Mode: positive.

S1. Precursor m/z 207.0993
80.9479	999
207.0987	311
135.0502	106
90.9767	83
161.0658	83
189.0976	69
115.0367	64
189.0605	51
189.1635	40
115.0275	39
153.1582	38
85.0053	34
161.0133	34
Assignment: No confident match or formula. Eluted at 5.2 min.

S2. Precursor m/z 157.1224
69.0700	999	C5H9+
139.1119	937	C9H15O+
121.1012	609	C9H13+
97.1013	505	C7H13+
139.0756	505
97.0649	454	C6H9O+
93.0699	434	C7H9+
111.0805	428	C7H11O+
111.1171	366	C8H15+
157.1224	362	C9H17O2+ precursor
95.0855	329	C7H11+
55.0546	300	C4H7+
83.0855	293	C6H11+
81.0699	247	C6H9+
83.0491	215	C5H7O+
80.9479	114
138.9238	96
101.0234	92
129.0911	88	C7H13O2+
99.0805	85	C6H11O+
67.0543	81	C5H7+
79.0541	67	C6H7+
139.0007	63
57.0702	58	C4H9+
71.0493	57	C4H7O+
57.0338	50	C3H5O+
65.9903	48
Assignment: C9H17O2+; most likely C9H16O2 as [M+H]+. No structure assigned. Eluted at 5.3 min.
Structure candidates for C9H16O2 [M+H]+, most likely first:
  Hept-trans-2-en-1-yl acetate, CCCCC=CCOC(C)=O 0.03
  hex-2-en-1-yl propanoate, CCCC=CCOC(=O)CC 0.03
  Delta-nonalactone, CCCCC1CCCC(=O)O1 0.03
  Allyl hexanoate, C=CCOC(=O)CCCCC 0.03
  other 0.88

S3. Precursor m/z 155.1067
109.1013	999	C8H13+
95.0856	809	C7H11+
81.0699	463	C6H9+
137.0963	428	C9H13O+
67.0544	375	C5H7+
155.1069	365	C9H15O2+ precursor
137.1327	203
119.0858	164	C9H11+
95.0493	154	C6H7O+
109.0650	114	C7H9O+
57.0338	101	C3H5O+
113.0596	73	C6H9O2+
71.0492	73	C4H7O+
91.0544	68	C7H7+
69.0701	64	C5H9+
71.9071	59
56.8931	48
Assignment: C9H15O2+; most likely C9H14O2 as [M+H]+. No structure assigned. Eluted at 5.5 min.
Structure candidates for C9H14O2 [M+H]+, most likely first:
  5-pent-1-enyloxolan-2-one, CCCC=CC1CCC(=O)O1 0.17
  other 0.83

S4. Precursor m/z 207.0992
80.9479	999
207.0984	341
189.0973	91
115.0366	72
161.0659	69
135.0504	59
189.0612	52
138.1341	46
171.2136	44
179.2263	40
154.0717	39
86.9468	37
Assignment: No annotation. Eluted at 5.6 min.

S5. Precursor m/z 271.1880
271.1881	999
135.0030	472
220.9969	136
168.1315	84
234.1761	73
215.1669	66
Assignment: No annotation. Eluted at 5.6 min.

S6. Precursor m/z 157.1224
69.0700	999	C5H9+
139.1118	945	C9H15O+
121.1013	596	C9H13+
97.1013	571	C7H13+
93.0701	441	C7H9+
97.0649	426	C6H9O+
157.1226	422	C9H17O2+ precursor
111.1168	391	C8H15+
139.0755	389
111.0805	384	C7H11O+
81.0700	353	C6H9+
95.0856	347	C7H11+
55.0546	329	C4H7+
138.9241	242
139.0009	232
120.9135	222
83.0855	208	C6H11+
83.0492	184	C5H7O+
102.9029	109
79.0542	105	C6H7+
71.0491	98	C4H7O+
67.0544	93	C5H7+
99.0804	76	C6H11O+
55.0181	66	C3H3O+
57.0701	66	C4H9+
97.9669	59
79.8838	53
Assignment: C9H17O2+; most likely C9H16O2 as [M+H]+. No structure assigned. Class: Lactones. Eluted at 5.7 min.
Structure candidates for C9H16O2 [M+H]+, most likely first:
  Hept-trans-2-en-1-yl acetate, CCCCC=CCOC(C)=O 0.03
  hex-2-en-1-yl propanoate, CCCC=CCOC(=O)CC 0.03
  Delta-nonalactone, CCCCC1CCCC(=O)O1 0.03
  Allyl hexanoate, C=CCOC(=O)CCCCC 0.03
  other 0.88

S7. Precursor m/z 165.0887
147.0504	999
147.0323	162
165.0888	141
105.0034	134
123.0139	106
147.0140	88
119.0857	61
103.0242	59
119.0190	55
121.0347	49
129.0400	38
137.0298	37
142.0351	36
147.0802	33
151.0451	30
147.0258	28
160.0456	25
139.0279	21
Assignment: No annotation. Eluted at 5.8 min.

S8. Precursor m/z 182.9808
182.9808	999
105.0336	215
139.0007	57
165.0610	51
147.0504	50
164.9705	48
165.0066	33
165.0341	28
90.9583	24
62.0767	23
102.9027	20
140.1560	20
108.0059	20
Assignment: No annotation. Eluted at 5.8 min.

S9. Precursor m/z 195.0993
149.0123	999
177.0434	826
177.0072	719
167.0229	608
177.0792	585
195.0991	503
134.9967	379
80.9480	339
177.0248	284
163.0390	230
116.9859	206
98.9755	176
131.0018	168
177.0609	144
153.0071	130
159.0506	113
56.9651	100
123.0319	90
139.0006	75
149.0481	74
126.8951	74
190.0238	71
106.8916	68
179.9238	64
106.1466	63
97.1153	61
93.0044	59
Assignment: No annotation. Eluted at 5.9 min.

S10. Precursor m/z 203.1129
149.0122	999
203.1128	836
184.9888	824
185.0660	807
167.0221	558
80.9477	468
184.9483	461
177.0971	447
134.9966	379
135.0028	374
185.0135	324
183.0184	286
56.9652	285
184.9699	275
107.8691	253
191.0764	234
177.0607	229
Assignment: No confident match or formula. Eluted at 5.9 min.

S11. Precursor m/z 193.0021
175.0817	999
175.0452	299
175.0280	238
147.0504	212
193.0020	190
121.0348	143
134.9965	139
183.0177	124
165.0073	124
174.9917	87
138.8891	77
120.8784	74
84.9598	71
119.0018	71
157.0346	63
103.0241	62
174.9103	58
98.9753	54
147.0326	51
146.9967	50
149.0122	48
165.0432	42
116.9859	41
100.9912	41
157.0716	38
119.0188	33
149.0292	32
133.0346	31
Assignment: Not annotated. Eluted at 6.0 min.

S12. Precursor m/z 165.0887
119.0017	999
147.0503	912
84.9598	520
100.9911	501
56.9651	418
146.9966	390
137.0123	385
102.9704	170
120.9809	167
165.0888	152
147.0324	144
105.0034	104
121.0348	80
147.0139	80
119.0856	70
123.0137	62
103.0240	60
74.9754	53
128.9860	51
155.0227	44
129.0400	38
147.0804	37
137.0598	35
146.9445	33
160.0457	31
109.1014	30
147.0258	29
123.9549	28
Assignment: Unassigned. Eluted at 6.1 min.

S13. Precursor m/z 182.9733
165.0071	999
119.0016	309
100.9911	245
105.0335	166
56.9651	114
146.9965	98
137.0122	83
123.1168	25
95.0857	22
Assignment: No annotation. Eluted at 6.2 min.

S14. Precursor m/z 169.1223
107.0855	999	C8H11+
151.1118	504	C10H15O+
123.1168	377	C9H15+
109.1012	272	C8H13+
169.1222	191	C10H17O2+ precursor
109.0648	190	C7H9O+
81.0699	175	C6H9+
151.0274	162
93.0699	150	C7H9+
95.0856	145	C7H11+
133.1012	128	C10H13+
133.0167	124
123.0804	88	C8H11O+
123.0322	62
67.0543	53	C5H7+
150.9002	45
111.0804	42	C7H11O+
97.0077	41
132.8896	41
105.0215	39
140.9979	39
151.0182	38
151.0759	37
71.0492	36
105.0699	35
151.0008	31
91.0543	29
151.1483	28
Assignment: C10H17O2+; most likely C10H16O2 as [M+H]+. No structure assigned. Eluted at 6.3 min.

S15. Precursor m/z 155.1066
109.1013	999	C8H13+
95.0856	732	C7H11+
137.0962	404	C9H13O+
81.0699	380	C6H9+
67.0544	348	C5H7+
155.1067	283	C9H15O2+ precursor
119.0856	187	C9H11+
137.1326	160
93.0700	153	C7H9+
95.0492	113	C6H7O+
109.0649	103	C7H9O+
97.0648	89	C6H9O+
69.0700	87	C5H9+
71.0493	84	C4H7O+
118.8806	83
57.0338	80	C3H5O+
99.0441	72	C5H7O2+
111.0804	64	C7H11O+
85.0648	62	C5H9O+
55.0545	56	C4H7+
91.0544	53	C7H7+
97.1013	47	C7H13+
57.0702	45	C4H9+
113.0597	44	C6H9O2+
127.1118	43	C8H15O+
137.0599	41
81.0336	36
119.0189	35
Assignment: Ion formula C9H15O2+; adduct and structure open. Eluted at 6.4 min.

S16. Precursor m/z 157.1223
69.0700	999	C5H9+
139.1118	919	C9H15O+
121.1012	574	C9H13+
97.1012	561	C7H13+
139.0755	500
97.0649	486	C6H9O+
111.0805	446	C7H11O+
111.1169	421	C8H15+
93.0700	420	C7H9+
95.0856	357	C7H11+
81.0699	327	C6H9+
157.1224	319	C9H17O2+ precursor
55.0545	319	C4H7+
83.0856	313	C6H11+
79.0543	144	C6H7+
83.0491	142	C5H7O+
67.0544	101	C5H7+
57.0702	95	C4H9+
138.9240	94
120.8784	85
120.9135	82
99.0804	82	C6H11O+
71.0492	68	C4H7O+
111.0441	67
129.0911	67	C7H13O2+
101.0234	58
101.0598	57	C5H9O2+
102.9028	49
Assignment: C9H17O2+; most likely C9H16O2 as [M+H]+. No structure assigned. Class: Lactones. Eluted at 6.4 min.
Structure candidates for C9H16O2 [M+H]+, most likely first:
  Delta-nonalactone, CCCCC1CCCC(=O)O1 0.10
  Allyl hexanoate, C=CCOC(=O)CCCCC 0.08
  Hept-trans-2-en-1-yl acetate, CCCCC=CCOC(C)=O 0.06
  8-ethyloxocan-2-one, CCC1CCCCCC(=O)O1 0.06
  -Nonanolactone, CCCCCC1CCC(=O)O1 0.05
  other 0.65

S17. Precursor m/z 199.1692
111.1168	999	C8H15+
69.0700	838	C5H9+
83.0856	220	C6H11+
163.1480	164	C12H19+
199.1693	148	C12H23O2+ precursor
97.1013	114	C7H13+
55.0545	112	C4H7+
121.1013	102	C9H13+
123.0804	87
57.0701	80	C4H9+
107.0855	74	C8H11+
181.1589	70	C12H21O+
181.1224	68
111.0805	68	C7H11O+
97.0648	61	C6H9O+
123.1169	59	C9H15+
135.1169	53	C10H15+
81.0699	52	C6H9+
71.0492	50	C4H7O+
181.0860	49
95.0856	47	C7H11+
93.0700	45	C7H9+
153.0911	41
153.1275	41	C10H17O+
163.1118	41
139.0754	40
139.1117	39
71.0856	39
Assignment: C12H23O2+; most likely C12H22O2 as [M+H]+. No structure assigned. Eluted at 6.5 min.

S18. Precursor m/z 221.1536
193.1589	999	C13H21O+
221.1537	962	C14H21O2+ precursor
161.0961	832	C11H13O+
137.0963	618	C9H13O+
165.0911	522	C10H13O2+
175.1482	467	C13H19+
111.0804	433	C7H11O+
153.0911	406	C9H13O2+
57.0702	326	C4H9+
109.1012	297	C8H13+
121.0648	259	C8H9O+
203.1795	243
133.1013	226	C10H13+
119.0855	172	C9H11+
121.1013	158	C9H13+
83.0856	156	C6H11+
151.0756	137	C9H11O2+
107.0855	131	C8H11+
203.1429	131	C14H19O+
147.1171	123	C11H15+
135.1170	121	C10H15+
151.1121	114	C10H15O+
81.0700	101	C6H9+
95.0856	93	C7H11+
161.1329	91	C12H17+
109.0650	90	C7H9O+
87.0443	89	C4H7O2+
135.0806	89	C9H11O+
Assignment: C14H21O2+; most likely C14H20O2 as [M+H]+. No structure assigned. Eluted at 6.6 min.
Structure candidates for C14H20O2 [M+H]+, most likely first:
  2,6-Di-tert-butyl-1,4-benzoquinone, CC(C)(C)C1=CC(=O)C=C(C(C)(C)C)C1=O 0.16
  3,5-Di-tert-butyl-o-benzoquinone, CC(C)(C)C1=CC(=O)C(=O)C(C(C)(C)C)=C1 0.07
  CC(C)(C)C1=CC(=O)C(C(C)(C)C)=CC1=O 0.05
  other 0.72

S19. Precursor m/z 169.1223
107.0856	999	C8H11+
151.1118	522	C10H15O+
123.1169	376	C9H15+
109.1013	274	C8H13+
169.1223	188	C10H17O2+ precursor
109.0649	176	C7H9O+
81.0699	173	C6H9+
93.0700	162	C7H9+
133.1013	155	C10H13+
95.0856	131	C7H11+
123.0805	103	C8H11O+
105.0700	51	C8H9+
67.0543	45	C5H7+
111.0805	42	C7H11O+
71.0492	40
151.0754	38
91.0542	37
151.1483	29
69.0699	29
111.0441	28
95.0493	28
85.0648	20
Assignment: C10H17O2+; most likely C10H16O2 as [M+H]+. No structure assigned. Eluted at 6.6 min.

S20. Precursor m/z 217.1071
217.1065	999	C10H17O5+ precursor
173.0809	712	C8H13O4+
155.0703	535	C8H11O3+
111.1168	423	C8H15+
111.0441	266	C6H7O2+
69.0700	231	C5H9+
129.0547	151	C6H9O3+
89.0597	122	C4H9O2+
199.0967	76	C10H15O4+
101.0597	68	C5H9O2+
129.1274	57	C8H17O+
55.0546	37	C4H7+
83.0492	37	C5H7O+
147.0651	22
57.0702	22
71.0856	21
127.0755	20
129.0697	20
85.1013	17
175.1119	16
71.0492	16
Assignment: Tentative composition C10H17O5+. Eluted at 6.7 min.

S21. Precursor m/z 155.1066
109.1013	999	C8H13+
95.0856	749	C7H11+
81.0699	398	C6H9+
137.0962	398	C9H13O+
67.0544	370	C5H7+
155.1067	300	C9H15O2+ precursor
137.1326	169
119.0857	154	C9H11+
93.0700	139	C7H9+
95.0492	118	C6H7O+
109.0649	115	C7H9O+
71.0492	109	C4H7O+
97.0649	101	C6H9O+
69.0700	82	C5H9+
57.0338	80	C3H5O+
85.0649	69	C5H9O+
99.0440	65	C5H7O2+
111.0805	55	C7H11O+
97.1013	55	C7H13+
91.0543	53	C7H7+
137.0598	52
99.0806	48	C6H11O+
55.0546	44	C4H7+
113.0598	43	C6H9O2+
57.0702	41	C4H9+
79.0543	34
81.0335	33
127.1117	31
Assignment: Ion formula C9H15O2+; adduct and structure open. Eluted at 6.7 min.

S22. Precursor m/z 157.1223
69.0700	999	C5H9+
139.1118	886	C9H15O+
121.1012	589	C9H13+
97.1012	571	C7H13+
139.0754	554
97.0648	432	C6H9O+
93.0699	431	C7H9+
111.0804	413	C7H11O+
111.1168	410	C8H15+
81.0699	341	C6H9+
83.0855	303	C6H11+
157.1223	300	C9H17O2+ precursor
95.0855	296	C7H11+
55.0545	289	C4H7+
83.0491	155	C5H7O+
79.0542	130	C6H7+
67.0543	96	C5H7+
57.0702	93	C4H9+
99.0806	84	C6H11O+
142.9783	83
71.0492	81	C4H7O+
83.0128	52
101.0597	52	C5H9O2+
143.0339	50
129.0910	48	C7H13O2+
57.0337	45	C3H5O+
111.0441	44
121.0649	39
Assignment: C9H17O2+; most likely C9H16O2 as [M+H]+. No structure assigned. Class: Lactones. Eluted at 6.8 min.
Structure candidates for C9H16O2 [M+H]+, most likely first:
  Delta-nonalactone, CCCCC1CCCC(=O)O1 0.10
  Allyl hexanoate, C=CCOC(=O)CCCCC 0.08
  Hept-trans-2-en-1-yl acetate, CCCCC=CCOC(C)=O 0.06
  8-ethyloxocan-2-one, CCC1CCCCCC(=O)O1 0.06
  -Nonanolactone, CCCCCC1CCC(=O)O1 0.05
  other 0.65

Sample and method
Sample metadata: run type: blank; method: laboratory 24
Study: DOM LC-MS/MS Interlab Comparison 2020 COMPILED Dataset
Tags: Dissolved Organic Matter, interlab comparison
